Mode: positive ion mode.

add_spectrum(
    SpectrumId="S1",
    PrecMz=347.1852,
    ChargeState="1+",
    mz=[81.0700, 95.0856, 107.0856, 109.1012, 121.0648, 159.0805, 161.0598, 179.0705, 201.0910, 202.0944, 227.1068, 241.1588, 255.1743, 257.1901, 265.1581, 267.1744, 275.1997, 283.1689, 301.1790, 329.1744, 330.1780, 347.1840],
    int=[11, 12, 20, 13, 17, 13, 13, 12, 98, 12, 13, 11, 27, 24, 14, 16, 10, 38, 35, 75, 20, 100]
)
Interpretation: Ion formula C20H27O5+; adduct and structure open. Class: Prenol lipids. (p = 1.00). RT 3.4 min.
Peak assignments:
m/z 81.0700 C6H9+
m/z 95.0856 C7H11+
m/z 107.0856 C8H11+
m/z 109.1012 C8H13+
m/z 121.0648 C8H9O+
m/z 159.0805 C11H11O+
m/z 161.0598 C10H9O2+
m/z 179.0705 C10H11O3+
m/z 201.0910 C13H13O2+
m/z 227.1068 C15H15O2+
m/z 241.1588 C17H21O+
m/z 255.1743 C18H23O+
m/z 257.1901 C18H25O+
m/z 265.1581 C19H21O+
m/z 267.1744 C19H23O+
m/z 275.1997 C18H27O2+
m/z 283.1689 C19H23O2+
m/z 301.1790 C19H25O3+
m/z 329.1744 C20H25O4+
m/z 347.1840 precursor

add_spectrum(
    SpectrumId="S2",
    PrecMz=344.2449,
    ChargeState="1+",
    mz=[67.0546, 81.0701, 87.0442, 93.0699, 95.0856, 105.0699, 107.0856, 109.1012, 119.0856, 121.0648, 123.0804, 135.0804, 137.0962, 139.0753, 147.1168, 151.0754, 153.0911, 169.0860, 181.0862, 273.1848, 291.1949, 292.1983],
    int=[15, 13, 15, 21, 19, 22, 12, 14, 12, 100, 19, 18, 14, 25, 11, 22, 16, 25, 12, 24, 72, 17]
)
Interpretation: Ion C18H34NO5+, likely [M+NH4]+ of C18H30O5; structure open. (p = 0.98). RT 3.4 min.
Peak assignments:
m/z 67.0546 C5H7+
m/z 81.0701 C6H9+
m/z 87.0442 C4H7O2+
m/z 93.0699 C7H9+
m/z 95.0856 C7H11+
m/z 105.0699 C8H9+
m/z 107.0856 C8H11+
m/z 109.1012 C8H13+
m/z 119.0856 C9H11+
m/z 121.0648 C8H9O+
m/z 123.0804 C8H11O+
m/z 135.0804 C9H11O+
m/z 137.0962 C9H13O+
m/z 139.0753 C8H11O2+
m/z 147.1168 C11H15+
m/z 151.0754 C9H11O2+
m/z 153.0911 C9H13O2+
m/z 169.0860 C9H13O3+
m/z 181.0862 C10H13O3+
m/z 273.1848 C18H25O2+
m/z 291.1949 C18H27O3+

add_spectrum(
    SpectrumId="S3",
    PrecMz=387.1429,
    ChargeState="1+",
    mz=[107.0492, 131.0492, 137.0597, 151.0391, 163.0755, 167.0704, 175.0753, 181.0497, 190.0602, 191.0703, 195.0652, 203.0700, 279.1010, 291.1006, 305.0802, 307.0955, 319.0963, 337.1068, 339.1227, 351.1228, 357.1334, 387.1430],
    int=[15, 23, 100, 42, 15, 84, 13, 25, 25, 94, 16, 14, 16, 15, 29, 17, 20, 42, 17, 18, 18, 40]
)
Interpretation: Ion formula C21H23O7+; adduct and structure open. (p = 1.00). RT 3.5 min.
Peak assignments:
m/z 107.0492 C7H7O+
m/z 131.0492 C9H7O+
m/z 137.0597 C8H9O2+
m/z 151.0391 C8H7O3+
m/z 163.0755 C10H11O2+
m/z 167.0704 C9H11O3+
m/z 175.0753 C11H11O2+
m/z 181.0497 C9H9O4+
m/z 191.0703 C11H11O3+
m/z 195.0652 C10H11O4+
m/z 203.0700 C12H11O3+
m/z 279.1010 C18H15O3+
m/z 291.1006 C19H15O3+
m/z 305.0802 C19H13O4+
m/z 307.0955 C19H15O4+
m/z 319.0963 C20H15O4+
m/z 337.1068 C20H17O5+
m/z 339.1227 C20H19O5+
m/z 351.1228 C21H19O5+
m/z 357.1334 C20H21O6+
m/z 387.1430 precursor

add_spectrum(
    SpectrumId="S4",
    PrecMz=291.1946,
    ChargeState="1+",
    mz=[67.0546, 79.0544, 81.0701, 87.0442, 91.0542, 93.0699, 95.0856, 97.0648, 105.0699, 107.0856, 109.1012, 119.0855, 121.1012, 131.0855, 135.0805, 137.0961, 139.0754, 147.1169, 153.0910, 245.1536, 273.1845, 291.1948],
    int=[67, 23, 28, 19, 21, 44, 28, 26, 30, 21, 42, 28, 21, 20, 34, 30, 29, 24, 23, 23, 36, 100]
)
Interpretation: Ion formula C18H27O3+; adduct and structure open. (p = 0.99). RT 3.5 min.
Peak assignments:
m/z 67.0546 C5H7+
m/z 79.0544 C6H7+
m/z 81.0701 C6H9+
m/z 87.0442 C4H7O2+
m/z 91.0542 C7H7+
m/z 93.0699 C7H9+
m/z 95.0856 C7H11+
m/z 97.0648 C6H9O+
m/z 105.0699 C8H9+
m/z 107.0856 C8H11+
m/z 109.1012 C8H13+
m/z 119.0855 C9H11+
m/z 121.1012 C9H13+
m/z 131.0855 C10H11+
m/z 135.0805 C9H11O+
m/z 137.0961 C9H13O+
m/z 139.0754 C8H11O2+
m/z 147.1169 C11H15+
m/z 153.0910 C9H13O2+
m/z 245.1536 C16H21O2+
m/z 273.1845 C18H25O2+
m/z 291.1948 precursor

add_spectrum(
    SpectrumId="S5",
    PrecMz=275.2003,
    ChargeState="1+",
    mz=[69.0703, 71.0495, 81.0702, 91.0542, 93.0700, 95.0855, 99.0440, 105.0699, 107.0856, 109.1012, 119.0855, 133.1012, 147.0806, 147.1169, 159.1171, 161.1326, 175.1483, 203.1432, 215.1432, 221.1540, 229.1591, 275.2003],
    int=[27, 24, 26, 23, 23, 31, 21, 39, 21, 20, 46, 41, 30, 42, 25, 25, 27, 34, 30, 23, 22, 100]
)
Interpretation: Ion formula C18H27O2+; adduct and structure open. (p = 1.00). RT 3.5 min.
Peak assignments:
m/z 69.0703 C5H9+
m/z 71.0495 C4H7O+
m/z 81.0702 C6H9+
m/z 91.0542 C7H7+
m/z 93.0700 C7H9+
m/z 95.0855 C7H11+
m/z 99.0440 C5H7O2+
m/z 105.0699 C8H9+
m/z 107.0856 C8H11+
m/z 109.1012 C8H13+
m/z 119.0855 C9H11+
m/z 133.1012 C10H13+
m/z 147.0806 C10H11O+
m/z 147.1169 C11H15+
m/z 159.1171 C12H15+
m/z 161.1326 C12H17+
m/z 175.1483 C13H19+
m/z 203.1432 C14H19O+
m/z 215.1432 C15H19O+
m/z 221.1540 C14H21O2+
m/z 229.1591 C16H21O+
m/z 275.2003 precursor

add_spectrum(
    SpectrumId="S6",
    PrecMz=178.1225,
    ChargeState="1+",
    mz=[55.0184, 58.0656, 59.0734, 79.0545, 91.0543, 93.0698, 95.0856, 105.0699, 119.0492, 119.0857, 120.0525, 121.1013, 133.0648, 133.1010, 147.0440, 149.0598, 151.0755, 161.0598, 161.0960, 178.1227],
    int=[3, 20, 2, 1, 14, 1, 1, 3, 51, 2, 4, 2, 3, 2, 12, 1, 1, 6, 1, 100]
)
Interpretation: Ion formula C11H16NO+; adduct and structure open. (p = 1.00). RT 3.5 min.
Possible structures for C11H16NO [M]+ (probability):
(2-formylphenyl)methyl-trimethylazanium, C[N+](C)(C)Cc1ccccc1C=O 16%
trimethyl(phenacyl)azanium, C[N+](C)(C)CC(=O)c1ccccc1 9%
(3-formylphenyl)methyl-trimethylazanium, C[N+](C)(C)Cc1cccc(C=O)c1 6%
other 69%
Peak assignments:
m/z 55.0184 C3H3O+
m/z 58.0656 C3H8N+
m/z 91.0543 C7H7+
m/z 105.0699 C8H9+
m/z 119.0492 C8H7O+
m/z 121.1013 C9H13+
m/z 133.0648 C9H9O+
m/z 133.1010 C10H13+
m/z 178.1227 precursor

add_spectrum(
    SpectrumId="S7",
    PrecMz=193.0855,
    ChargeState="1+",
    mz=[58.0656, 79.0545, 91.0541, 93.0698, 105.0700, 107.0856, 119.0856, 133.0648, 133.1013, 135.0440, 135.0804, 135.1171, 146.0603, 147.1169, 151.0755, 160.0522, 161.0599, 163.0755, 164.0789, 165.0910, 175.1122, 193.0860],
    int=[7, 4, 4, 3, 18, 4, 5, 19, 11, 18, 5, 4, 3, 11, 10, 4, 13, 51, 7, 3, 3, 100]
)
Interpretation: Ion formula C11H13O3+; adduct and structure open. (p = 0.99). RT 3.5 min.
Possible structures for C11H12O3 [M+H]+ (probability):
7-methoxy-6,7-dihydro-5H-cyclopenta[f][1,3]benzodioxole, COC1CCc2cc3c(cc21)OCO3 8%
Sarisan, C=CCc1cc2c(cc1OC)OCO2 4%
other 88%
Peak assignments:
m/z 79.0545 C6H7+
m/z 91.0541 C7H7+
m/z 93.0698 C7H9+
m/z 105.0700 C8H9+
m/z 107.0856 C8H11+
m/z 119.0856 C9H11+
m/z 133.0648 C9H9O+
m/z 135.0440 C8H7O2+
m/z 135.0804 C9H11O+
m/z 151.0755 C9H11O2+
m/z 161.0599 C10H9O2+
m/z 163.0755 C10H11O2+
m/z 165.0910 C10H13O2+
m/z 193.0860 precursor

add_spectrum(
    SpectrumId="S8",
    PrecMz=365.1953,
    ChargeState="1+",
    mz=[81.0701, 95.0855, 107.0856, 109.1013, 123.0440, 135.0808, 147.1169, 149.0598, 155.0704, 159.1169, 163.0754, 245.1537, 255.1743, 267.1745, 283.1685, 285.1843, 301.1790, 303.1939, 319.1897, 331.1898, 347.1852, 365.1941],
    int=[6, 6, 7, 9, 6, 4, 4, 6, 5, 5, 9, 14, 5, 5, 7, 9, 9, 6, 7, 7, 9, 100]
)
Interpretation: Ion C20H29O6+, likely [M+H]+ of C20H28O6; structure open. (p = 0.84). RT 3.5 min.
Peak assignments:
m/z 81.0701 C6H9+
m/z 95.0855 C7H11+
m/z 107.0856 C8H11+
m/z 109.1013 C8H13+
m/z 123.0440 C7H7O2+
m/z 135.0808 C9H11O+
m/z 147.1169 C11H15+
m/z 149.0598 C9H9O2+
m/z 155.0704 C8H11O3+
m/z 159.1169 C12H15+
m/z 163.0754 C10H11O2+
m/z 245.1537 C16H21O2+
m/z 255.1743 C18H23O+
m/z 267.1745 C19H23O+
m/z 283.1685 C19H23O2+
m/z 285.1843 C19H25O2+
m/z 301.1790 C19H25O3+
m/z 303.1939 C19H27O3+
m/z 319.1897 C19H27O4+
m/z 347.1852 C20H27O5+
m/z 365.1941 precursor

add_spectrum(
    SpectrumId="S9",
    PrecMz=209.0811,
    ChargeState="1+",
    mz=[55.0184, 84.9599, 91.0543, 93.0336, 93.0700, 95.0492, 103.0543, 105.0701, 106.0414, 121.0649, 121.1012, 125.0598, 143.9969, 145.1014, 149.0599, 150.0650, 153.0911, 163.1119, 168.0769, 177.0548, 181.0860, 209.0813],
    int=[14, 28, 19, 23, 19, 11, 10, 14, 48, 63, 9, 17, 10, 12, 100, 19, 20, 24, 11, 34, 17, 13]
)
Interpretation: Ion formula C11H13O4+; adduct and structure open. (p = 1.00). RT 3.6 min.
Peak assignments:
m/z 55.0184 C3H3O+
m/z 91.0543 C7H7+
m/z 93.0336 C6H5O+
m/z 93.0700 C7H9+
m/z 95.0492 C6H7O+
m/z 103.0543 C8H7+
m/z 105.0701 C8H9+
m/z 106.0414 C7H6O+•
m/z 121.0649 C8H9O+
m/z 121.1012 C9H13+
m/z 125.0598 C7H9O2+
m/z 149.0599 C9H9O2+
m/z 153.0911 C9H13O2+
m/z 177.0548 C10H9O3+
m/z 181.0860 C10H13O3+
m/z 209.0813 precursor

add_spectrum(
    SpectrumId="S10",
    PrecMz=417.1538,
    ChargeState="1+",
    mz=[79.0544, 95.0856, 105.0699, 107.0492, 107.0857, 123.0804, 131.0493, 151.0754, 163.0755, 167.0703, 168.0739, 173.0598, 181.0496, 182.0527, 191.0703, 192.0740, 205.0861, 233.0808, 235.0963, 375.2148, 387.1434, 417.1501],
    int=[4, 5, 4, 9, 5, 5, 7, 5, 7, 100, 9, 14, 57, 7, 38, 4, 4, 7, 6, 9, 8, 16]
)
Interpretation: Ion formula C22H25O8+; adduct and structure open. (p = 0.97). RT 3.6 min.
Peak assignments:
m/z 79.0544 C6H7+
m/z 95.0856 C7H11+
m/z 105.0699 C8H9+
m/z 107.0492 C7H7O+
m/z 107.0857 C8H11+
m/z 123.0804 C8H11O+
m/z 131.0493 C9H7O+
m/z 151.0754 C9H11O2+
m/z 163.0755 C10H11O2+
m/z 167.0703 C9H11O3+
m/z 173.0598 C11H9O2+
m/z 181.0496 C9H9O4+
m/z 191.0703 C11H11O3+
m/z 205.0861 C12H13O3+
m/z 233.0808 C13H13O4+
m/z 235.0963 C13H15O4+
m/z 387.1434 C21H23O7+
m/z 417.1501 precursor

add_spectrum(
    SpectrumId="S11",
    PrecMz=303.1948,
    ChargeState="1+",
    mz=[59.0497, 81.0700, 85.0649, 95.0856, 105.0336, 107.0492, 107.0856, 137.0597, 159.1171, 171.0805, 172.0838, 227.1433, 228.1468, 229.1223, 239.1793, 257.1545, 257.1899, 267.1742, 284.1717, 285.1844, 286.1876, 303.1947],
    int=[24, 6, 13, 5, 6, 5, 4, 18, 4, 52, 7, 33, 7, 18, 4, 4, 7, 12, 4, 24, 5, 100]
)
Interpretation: Ion formula C19H27O3+; adduct and structure open. (p = 1.00). RT 3.6 min.
Peak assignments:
m/z 59.0497 C3H7O+
m/z 81.0700 C6H9+
m/z 85.0649 C5H9O+
m/z 95.0856 C7H11+
m/z 105.0336 C7H5O+
m/z 107.0492 C7H7O+
m/z 107.0856 C8H11+
m/z 137.0597 C8H9O2+
m/z 159.1171 C12H15+
m/z 171.0805 C12H11O+
m/z 227.1433 C16H19O+
m/z 229.1223 C15H17O2+
m/z 239.1793 C18H23+
m/z 257.1545 C17H21O2+
m/z 257.1899 C18H25O+
m/z 267.1742 C19H23O+
m/z 285.1844 C19H25O2+
m/z 303.1947 precursor

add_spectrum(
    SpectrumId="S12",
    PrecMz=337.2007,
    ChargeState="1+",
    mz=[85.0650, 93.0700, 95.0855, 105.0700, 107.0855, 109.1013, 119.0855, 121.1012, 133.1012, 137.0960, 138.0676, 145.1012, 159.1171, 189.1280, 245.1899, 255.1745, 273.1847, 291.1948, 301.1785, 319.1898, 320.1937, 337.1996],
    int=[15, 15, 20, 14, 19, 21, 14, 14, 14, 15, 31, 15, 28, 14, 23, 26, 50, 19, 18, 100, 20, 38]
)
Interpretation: Ion formula C19H29O5+; adduct and structure open. (p = 0.99). RT 3.6 min.
Peak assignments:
m/z 85.0650 C5H9O+
m/z 93.0700 C7H9+
m/z 95.0855 C7H11+
m/z 105.0700 C8H9+
m/z 107.0855 C8H11+
m/z 109.1013 C8H13+
m/z 119.0855 C9H11+
m/z 121.1012 C9H13+
m/z 133.1012 C10H13+
m/z 137.0960 C9H13O+
m/z 138.0676 C8H10O2+•
m/z 145.1012 C11H13+
m/z 159.1171 C12H15+
m/z 189.1280 C13H17O+
m/z 245.1899 C17H25O+
m/z 255.1745 C18H23O+
m/z 273.1847 C18H25O2+
m/z 291.1948 C18H27O3+
m/z 301.1785 C19H25O3+
m/z 319.1898 C19H27O4+
m/z 337.1996 precursor

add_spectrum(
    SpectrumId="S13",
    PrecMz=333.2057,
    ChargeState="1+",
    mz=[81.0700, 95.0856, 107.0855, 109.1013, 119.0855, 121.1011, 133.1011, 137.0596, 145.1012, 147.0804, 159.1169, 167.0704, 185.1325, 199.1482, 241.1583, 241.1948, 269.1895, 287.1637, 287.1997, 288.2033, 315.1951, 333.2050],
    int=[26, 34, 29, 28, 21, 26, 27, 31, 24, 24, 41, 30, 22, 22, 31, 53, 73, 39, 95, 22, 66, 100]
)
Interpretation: Ion C20H29O4+, likely [M+H]+ of C20H28O4; structure open. (p = 0.93). RT 3.6 min.
Peak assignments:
m/z 81.0700 C6H9+
m/z 95.0856 C7H11+
m/z 107.0855 C8H11+
m/z 109.1013 C8H13+
m/z 119.0855 C9H11+
m/z 121.1011 C9H13+
m/z 133.1011 C10H13+
m/z 137.0596 C8H9O2+
m/z 145.1012 C11H13+
m/z 147.0804 C10H11O+
m/z 159.1169 C12H15+
m/z 167.0704 C9H11O3+
m/z 185.1325 C14H17+
m/z 199.1482 C15H19+
m/z 241.1583 C17H21O+
m/z 241.1948 C18H25+
m/z 269.1895 C19H25O+
m/z 287.1637 C18H23O3+
m/z 287.1997 C19H27O2+
m/z 315.1951 C20H27O3+
m/z 333.2050 precursor

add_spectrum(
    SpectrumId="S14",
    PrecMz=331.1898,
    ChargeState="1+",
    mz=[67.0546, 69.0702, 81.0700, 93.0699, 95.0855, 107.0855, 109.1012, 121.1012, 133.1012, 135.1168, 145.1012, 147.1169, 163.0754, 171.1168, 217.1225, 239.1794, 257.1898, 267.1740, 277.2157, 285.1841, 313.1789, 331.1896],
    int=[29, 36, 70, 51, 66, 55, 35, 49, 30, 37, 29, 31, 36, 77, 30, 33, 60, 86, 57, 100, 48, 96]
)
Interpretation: Ion formula C20H27O4+; adduct and structure open. (p = 0.99). RT 3.6 min.
Peak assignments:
m/z 67.0546 C5H7+
m/z 69.0702 C5H9+
m/z 81.0700 C6H9+
m/z 93.0699 C7H9+
m/z 95.0855 C7H11+
m/z 107.0855 C8H11+
m/z 109.1012 C8H13+
m/z 121.1012 C9H13+
m/z 133.1012 C10H13+
m/z 135.1168 C10H15+
m/z 145.1012 C11H13+
m/z 147.1169 C11H15+
m/z 163.0754 C10H11O2+
m/z 171.1168 C13H15+
m/z 217.1225 C14H17O2+
m/z 239.1794 C18H23+
m/z 257.1898 C18H25O+
m/z 267.1740 C19H23O+
m/z 285.1841 C19H25O2+
m/z 313.1789 C20H25O3+
m/z 331.1896 precursor

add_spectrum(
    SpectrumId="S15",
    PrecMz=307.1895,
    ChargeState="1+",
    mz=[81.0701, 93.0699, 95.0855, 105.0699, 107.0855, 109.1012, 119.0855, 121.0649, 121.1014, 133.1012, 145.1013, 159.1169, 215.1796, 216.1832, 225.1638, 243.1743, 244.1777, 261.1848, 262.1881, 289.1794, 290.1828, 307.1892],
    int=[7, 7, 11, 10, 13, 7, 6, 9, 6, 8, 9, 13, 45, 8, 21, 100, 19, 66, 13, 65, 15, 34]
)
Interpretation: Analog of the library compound (C=CC1(C)CC(O)C2(CCC3C(C)(C(=O)O)CCCC3(C)C2=O)C1); mass difference -28.0313, -C2H4. That gives C18H26O4 ([M+H]+). Treat the relationship as a lead only. RT 3.7 min.
Peak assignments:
m/z 81.0701 C6H9+
m/z 93.0699 C7H9+
m/z 95.0855 C7H11+
m/z 105.0699 C8H9+
m/z 107.0855 C8H11+
m/z 109.1012 C8H13+
m/z 119.0855 C9H11+
m/z 121.0649 C8H9O+
m/z 121.1014 C9H13+
m/z 133.1012 C10H13+
m/z 145.1013 C11H13+
m/z 159.1169 C12H15+
m/z 215.1796 C16H23+
m/z 225.1638 C17H21+
m/z 243.1743 C17H23O+
m/z 261.1848 C17H25O2+
m/z 289.1794 C18H25O3+
m/z 307.1892 precursor

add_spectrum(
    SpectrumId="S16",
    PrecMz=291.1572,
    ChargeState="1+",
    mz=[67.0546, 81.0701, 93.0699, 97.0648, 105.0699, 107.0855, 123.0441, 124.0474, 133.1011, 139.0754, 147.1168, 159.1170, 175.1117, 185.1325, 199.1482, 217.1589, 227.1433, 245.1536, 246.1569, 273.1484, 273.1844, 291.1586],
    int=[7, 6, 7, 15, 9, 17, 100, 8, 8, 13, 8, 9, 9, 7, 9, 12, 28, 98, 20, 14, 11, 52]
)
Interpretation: Ion C17H23O4+, likely [M+H]+ of C17H22O4; structure open. (p = 0.97). RT 3.7 min.
Possible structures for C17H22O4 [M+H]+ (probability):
CC1(C(=O)O)CCCC2(C)C3CCC(=O)C=C3C(=O)CC12 11%
other 89%
Peak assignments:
m/z 67.0546 C5H7+
m/z 81.0701 C6H9+
m/z 93.0699 C7H9+
m/z 97.0648 C6H9O+
m/z 105.0699 C8H9+
m/z 107.0855 C8H11+
m/z 123.0441 C7H7O2+
m/z 133.1011 C10H13+
m/z 139.0754 C8H11O2+
m/z 147.1168 C11H15+
m/z 159.1170 C12H15+
m/z 175.1117 C12H15O+
m/z 185.1325 C14H17+
m/z 199.1482 C15H19+
m/z 217.1589 C15H21O+
m/z 227.1433 C16H19O+
m/z 245.1536 C16H21O2+
m/z 273.1484 C17H21O3+
m/z 291.1586 precursor

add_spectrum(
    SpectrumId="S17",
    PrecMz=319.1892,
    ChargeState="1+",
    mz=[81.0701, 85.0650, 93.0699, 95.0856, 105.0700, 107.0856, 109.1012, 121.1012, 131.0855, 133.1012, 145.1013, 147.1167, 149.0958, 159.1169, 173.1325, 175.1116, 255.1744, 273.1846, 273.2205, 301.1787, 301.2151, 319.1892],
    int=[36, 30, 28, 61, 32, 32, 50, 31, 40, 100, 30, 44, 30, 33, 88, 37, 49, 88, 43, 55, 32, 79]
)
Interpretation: Ion formula C19H27O4+; adduct and structure open. (p = 0.99). RT 3.7 min.
Peak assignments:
m/z 81.0701 C6H9+
m/z 85.0650 C5H9O+
m/z 93.0699 C7H9+
m/z 95.0856 C7H11+
m/z 105.0700 C8H9+
m/z 107.0856 C8H11+
m/z 109.1012 C8H13+
m/z 121.1012 C9H13+
m/z 131.0855 C10H11+
m/z 133.1012 C10H13+
m/z 145.1013 C11H13+
m/z 147.1167 C11H15+
m/z 149.0958 C10H13O+
m/z 159.1169 C12H15+
m/z 173.1325 C13H17+
m/z 175.1116 C12H15O+
m/z 255.1744 C18H23O+
m/z 273.1846 C18H25O2+
m/z 301.1787 C19H25O3+
m/z 319.1892 precursor

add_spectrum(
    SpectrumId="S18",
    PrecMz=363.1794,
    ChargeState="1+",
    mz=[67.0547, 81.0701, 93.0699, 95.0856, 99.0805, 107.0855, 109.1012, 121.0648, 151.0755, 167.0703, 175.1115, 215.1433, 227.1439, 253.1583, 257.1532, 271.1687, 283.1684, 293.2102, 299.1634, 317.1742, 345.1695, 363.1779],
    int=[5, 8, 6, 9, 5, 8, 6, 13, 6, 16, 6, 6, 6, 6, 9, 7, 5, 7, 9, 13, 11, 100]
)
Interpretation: No annotation. RT 3.7 min.

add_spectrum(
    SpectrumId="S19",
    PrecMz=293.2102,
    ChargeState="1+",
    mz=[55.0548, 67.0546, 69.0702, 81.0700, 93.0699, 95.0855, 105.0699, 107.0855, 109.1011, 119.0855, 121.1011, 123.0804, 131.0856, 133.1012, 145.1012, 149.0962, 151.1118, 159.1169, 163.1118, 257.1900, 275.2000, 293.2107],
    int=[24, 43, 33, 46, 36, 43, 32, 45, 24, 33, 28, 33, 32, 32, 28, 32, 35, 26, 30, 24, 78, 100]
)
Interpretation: Ion formula C18H29O3+; adduct and structure open. Class: Fatty Acyls. (p = 1.00). RT 3.7 min.
Peak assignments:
m/z 55.0548 C4H7+
m/z 67.0546 C5H7+
m/z 69.0702 C5H9+
m/z 81.0700 C6H9+
m/z 93.0699 C7H9+
m/z 95.0855 C7H11+
m/z 105.0699 C8H9+
m/z 107.0855 C8H11+
m/z 109.1011 C8H13+
m/z 119.0855 C9H11+
m/z 121.1011 C9H13+
m/z 123.0804 C8H11O+
m/z 131.0856 C10H11+
m/z 133.1012 C10H13+
m/z 145.1012 C11H13+
m/z 149.0962 C10H13O+
m/z 151.1118 C10H15O+
m/z 159.1169 C12H15+
m/z 163.1118 C11H15O+
m/z 257.1900 C18H25O+
m/z 275.2000 C18H27O2+
m/z 293.2107 precursor

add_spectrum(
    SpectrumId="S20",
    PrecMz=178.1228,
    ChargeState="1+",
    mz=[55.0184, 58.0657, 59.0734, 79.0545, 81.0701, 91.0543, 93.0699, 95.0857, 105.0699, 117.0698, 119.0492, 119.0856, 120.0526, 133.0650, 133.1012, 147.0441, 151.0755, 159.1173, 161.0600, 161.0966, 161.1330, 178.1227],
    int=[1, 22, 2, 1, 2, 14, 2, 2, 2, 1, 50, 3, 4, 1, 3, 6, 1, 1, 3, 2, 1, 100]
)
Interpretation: Ion formula C11H16NO+; adduct and structure open. (p = 1.00). RT 3.7 min.
Possible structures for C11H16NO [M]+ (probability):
(2-formylphenyl)methyl-trimethylazanium, C[N+](C)(C)Cc1ccccc1C=O 16%
trimethyl(phenacyl)azanium, C[N+](C)(C)CC(=O)c1ccccc1 9%
(3-formylphenyl)methyl-trimethylazanium, C[N+](C)(C)Cc1cccc(C=O)c1 6%
other 69%
Peak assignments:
m/z 58.0657 C3H8N+
m/z 91.0543 C7H7+
m/z 93.0699 C7H9+
m/z 95.0857 C7H11+
m/z 105.0699 C8H9+
m/z 119.0492 C8H7O+
m/z 119.0856 C9H11+
m/z 133.1012 C10H13+
m/z 178.1227 precursor

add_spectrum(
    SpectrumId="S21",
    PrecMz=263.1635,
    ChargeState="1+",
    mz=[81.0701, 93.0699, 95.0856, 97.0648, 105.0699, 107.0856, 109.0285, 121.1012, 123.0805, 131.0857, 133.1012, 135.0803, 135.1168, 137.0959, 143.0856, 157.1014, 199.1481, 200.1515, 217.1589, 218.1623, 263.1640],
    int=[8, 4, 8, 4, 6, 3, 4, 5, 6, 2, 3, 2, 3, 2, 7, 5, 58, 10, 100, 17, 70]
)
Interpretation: Ion C16H23O3+, likely [M+H]+ of C16H22O3; structure open. (p = 0.94). RT 3.7 min.
Peak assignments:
m/z 81.0701 C6H9+
m/z 95.0856 C7H11+
m/z 97.0648 C6H9O+
m/z 105.0699 C8H9+
m/z 109.0285 C6H5O2+
m/z 121.1012 C9H13+
m/z 123.0805 C8H11O+
m/z 143.0856 C11H11+
m/z 157.1014 C12H13+
m/z 199.1481 C15H19+
m/z 217.1589 C15H21O+
m/z 263.1640 precursor

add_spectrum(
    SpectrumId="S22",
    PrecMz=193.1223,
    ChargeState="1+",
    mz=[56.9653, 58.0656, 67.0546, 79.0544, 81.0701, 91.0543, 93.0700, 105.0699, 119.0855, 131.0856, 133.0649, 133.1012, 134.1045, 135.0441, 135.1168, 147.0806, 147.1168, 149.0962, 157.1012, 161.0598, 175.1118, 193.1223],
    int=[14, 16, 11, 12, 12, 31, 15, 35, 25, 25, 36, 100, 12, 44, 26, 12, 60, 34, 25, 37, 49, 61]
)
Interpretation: Ion formula C12H17O2+; adduct and structure open. (p = 1.00). RT 3.7 min.
Peak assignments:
m/z 67.0546 C5H7+
m/z 79.0544 C6H7+
m/z 81.0701 C6H9+
m/z 91.0543 C7H7+
m/z 93.0700 C7H9+
m/z 105.0699 C8H9+
m/z 119.0855 C9H11+
m/z 131.0856 C10H11+
m/z 133.0649 C9H9O+
m/z 133.1012 C10H13+
m/z 135.0441 C8H7O2+
m/z 135.1168 C10H15+
m/z 147.0806 C10H11O+
m/z 147.1168 C11H15+
m/z 149.0962 C10H13O+
m/z 157.1012 C12H13+
m/z 175.1118 C12H15O+
m/z 193.1223 precursor

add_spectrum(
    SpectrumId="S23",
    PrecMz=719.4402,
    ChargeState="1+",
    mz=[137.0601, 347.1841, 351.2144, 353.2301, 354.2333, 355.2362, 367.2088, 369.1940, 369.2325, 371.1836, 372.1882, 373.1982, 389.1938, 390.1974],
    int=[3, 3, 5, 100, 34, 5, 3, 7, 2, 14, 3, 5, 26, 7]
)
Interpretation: Unknown. RT 3.8 min.

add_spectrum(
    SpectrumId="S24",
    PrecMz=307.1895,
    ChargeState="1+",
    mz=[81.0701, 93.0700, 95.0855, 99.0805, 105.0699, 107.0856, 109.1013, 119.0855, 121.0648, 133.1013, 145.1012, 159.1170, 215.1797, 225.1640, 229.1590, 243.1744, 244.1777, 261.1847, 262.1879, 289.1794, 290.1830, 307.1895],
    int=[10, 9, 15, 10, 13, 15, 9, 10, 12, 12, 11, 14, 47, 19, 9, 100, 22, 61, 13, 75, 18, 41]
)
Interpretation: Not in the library, but it fragments like a known compound (C=CC1(C)CC(O)C2(CCC3C(C)(C(=O)O)CCCC3(C)C2=O)C1) offset by -28.0313 = -C2H4. Ion C18H27O4+, neutral C18H26O4. The formula is firmer than the structure. RT 3.8 min.
Peak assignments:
m/z 81.0701 C6H9+
m/z 93.0700 C7H9+
m/z 95.0855 C7H11+
m/z 105.0699 C8H9+
m/z 107.0856 C8H11+
m/z 109.1013 C8H13+
m/z 119.0855 C9H11+
m/z 121.0648 C8H9O+
m/z 133.1013 C10H13+
m/z 145.1012 C11H13+
m/z 159.1170 C12H15+
m/z 215.1797 C16H23+
m/z 225.1640 C17H21+
m/z 243.1744 C17H23O+
m/z 261.1847 C17H25O2+
m/z 289.1794 C18H25O3+
m/z 307.1895 precursor

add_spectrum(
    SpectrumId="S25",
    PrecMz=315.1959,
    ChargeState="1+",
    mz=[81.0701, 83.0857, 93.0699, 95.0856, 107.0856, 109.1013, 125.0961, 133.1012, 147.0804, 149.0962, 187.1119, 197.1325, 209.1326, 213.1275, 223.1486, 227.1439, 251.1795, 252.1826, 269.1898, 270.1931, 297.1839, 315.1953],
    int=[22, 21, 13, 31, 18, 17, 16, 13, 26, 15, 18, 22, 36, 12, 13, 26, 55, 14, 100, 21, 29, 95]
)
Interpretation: Level 3: related to the [M+H-H2O]+ ion of 7-hydroxy-1,4a-dimethyl-9-oxo-7-propan-2-yl-2,3,4,4b,5,6,10,10a-octahydrophenanthrene-1-carboxylic acid, CC(C)C1(O)C=C2C(=O)CC3C(C)(C(=O)O)CCCC3(C)C2CC1, with -H2 (-2.0157 Da). That gives C20H27O3+. The formula is firmer than the structure. RT 3.9 min.
Peak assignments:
m/z 81.0701 C6H9+
m/z 93.0699 C7H9+
m/z 95.0856 C7H11+
m/z 107.0856 C8H11+
m/z 109.1013 C8H13+
m/z 125.0961 C8H13O+
m/z 133.1012 C10H13+
m/z 147.0804 C10H11O+
m/z 149.0962 C10H13O+
m/z 187.1119 C13H15O+
m/z 197.1325 C15H17+
m/z 209.1326 C16H17+
m/z 213.1275 C15H17O+
m/z 223.1486 C17H19+
m/z 227.1439 C16H19O+
m/z 251.1795 C19H23+
m/z 269.1898 C19H25O+
m/z 297.1839 C20H25O2+
m/z 315.1953 precursor

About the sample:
Organism or sample type: Mus musculus
Instrument: Q Exactive
Preparation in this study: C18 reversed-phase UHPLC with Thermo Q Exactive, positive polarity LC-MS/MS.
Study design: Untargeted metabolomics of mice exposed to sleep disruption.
Treatment: sleep disruption (group not specified)
Method: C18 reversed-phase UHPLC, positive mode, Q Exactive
Strain: C57BL/6N
Dataset: ONR MouseStudy
MassIVE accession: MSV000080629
